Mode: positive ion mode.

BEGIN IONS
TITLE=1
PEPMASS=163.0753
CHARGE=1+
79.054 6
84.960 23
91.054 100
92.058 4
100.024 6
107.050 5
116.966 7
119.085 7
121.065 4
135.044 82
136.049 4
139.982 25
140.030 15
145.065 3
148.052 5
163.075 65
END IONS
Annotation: Likely formula C10H10O2 ([M+H]+, ion C10H11O2+). Confidence 0.98. tR 2.2 min.
Annotated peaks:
- 163.075 C10H11O2+ precursor
- 135.044 C8H7O2+
- 119.085 C9H11+
- 107.050 C7H7O+
- 91.054 C7H7+
- 79.054 C6H7+

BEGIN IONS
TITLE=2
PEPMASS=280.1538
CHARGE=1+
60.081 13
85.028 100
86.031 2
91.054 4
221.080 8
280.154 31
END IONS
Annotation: Composition C15H22NO4+; not identified further. Class: Fatty Acyls. Confidence 1.00. tR 2.2 min.
Annotated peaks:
- 280.154 C15H22NO4+ precursor
- 221.080 C12H13O4+
- 91.054 C7H7+
- 85.028 C4H5O2+
- 60.081 C3H10N+

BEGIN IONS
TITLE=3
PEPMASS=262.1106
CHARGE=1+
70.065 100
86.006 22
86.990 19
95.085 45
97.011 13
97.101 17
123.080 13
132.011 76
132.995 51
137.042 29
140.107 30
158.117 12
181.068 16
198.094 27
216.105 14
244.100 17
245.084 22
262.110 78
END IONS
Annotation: Likely formula C11H19NO4S ([M+H]+, ion C11H20NO4S+). Class: Carboxylic acids and derivatives. Confidence 0.88. tR 2.3 min.
Candidates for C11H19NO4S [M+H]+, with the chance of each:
- O=C(O)CCCCCCC1NC(C(=O)O)CS1 (in silico) (0.19)
- none of these (0.81)
Annotated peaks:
- 262.110 C11H20NO4S+ precursor
- 245.084 C11H17O4S+
- 244.100 C11H18NO3S+
- 216.105 C10H18NO2S+
- 198.094 C10H16NOS+
- 181.068 C10H13OS+
- 158.117 C8H16NO2+
- 140.107 C8H14NO+
- 137.042 C8H9S+
- 132.995 C4H5O3S+
- 132.011 C4H6NO2S+
- 123.080 C8H11O+
- 97.101 C7H13+
- 97.011 C5H5S+
- 95.085 C7H11+
- 86.990 C3H3OS+
- 86.006 C3H4NS+
- 70.065 C4H8N+

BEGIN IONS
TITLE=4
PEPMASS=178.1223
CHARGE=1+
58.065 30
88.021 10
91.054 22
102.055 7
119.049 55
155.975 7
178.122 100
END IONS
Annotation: Composition C11H16NO+; not identified further. Confidence 1.00. tR 2.4 min.
Candidates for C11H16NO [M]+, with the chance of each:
- (3-formylphenyl)methyl-trimethylazanium, C[N+](C)(C)Cc1cccc(C=O)c1 (0.34)
- (2-formylphenyl)methyl-trimethylazanium, C[N+](C)(C)Cc1ccccc1C=O (0.27)
- trimethyl(phenacyl)azanium, C[N+](C)(C)CC(=O)c1ccccc1 (0.16)
- (4-formylphenyl)methyl-trimethylazanium, C[N+](C)(C)Cc1ccc(C=O)cc1 (0.04)
- none of these (0.19)
Annotated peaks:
- 178.122 C11H16NO+ precursor
- 119.049 C8H7O+
- 91.054 C7H7+
- 58.065 C3H8N+

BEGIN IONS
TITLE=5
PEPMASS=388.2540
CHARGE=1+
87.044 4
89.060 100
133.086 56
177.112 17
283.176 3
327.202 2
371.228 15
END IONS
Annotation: [M+NH4]+ of C16H34O9: Octaethylene glycol, OCCOCCOCCOCCOCCOCCOCCOCCO. Class: Organooxygen compounds. Confidence 0.91. tR 2.5 min.
Candidates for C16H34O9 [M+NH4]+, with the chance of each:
- Octaethylene glycol, OCCOCCOCCOCCOCCOCCOCCOCCO (0.91)
- none of these (0.09)
Annotated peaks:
- 371.228 C16H35O9+
- 177.112 C8H17O4+ from *CCOCCOCCOCCO
- 133.086 C6H13O3+ from *CCOCCOCCO
- 89.060 C4H9O2+ from *CCOCCO
- 87.044 C4H7O2+

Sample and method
Organism: Homo sapiens
Acquired on: Q Exactive
Study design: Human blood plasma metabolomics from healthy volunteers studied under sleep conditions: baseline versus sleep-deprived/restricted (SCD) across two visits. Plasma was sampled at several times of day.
Sample: material: blood plasma; extract: methanol-water (4:1); method: C18 positive mode Q Exactive; clinical group: sleep deprivation; time: Visit2; sampling clock time: 5:20
Study: ONR Primary - Human-Plasma
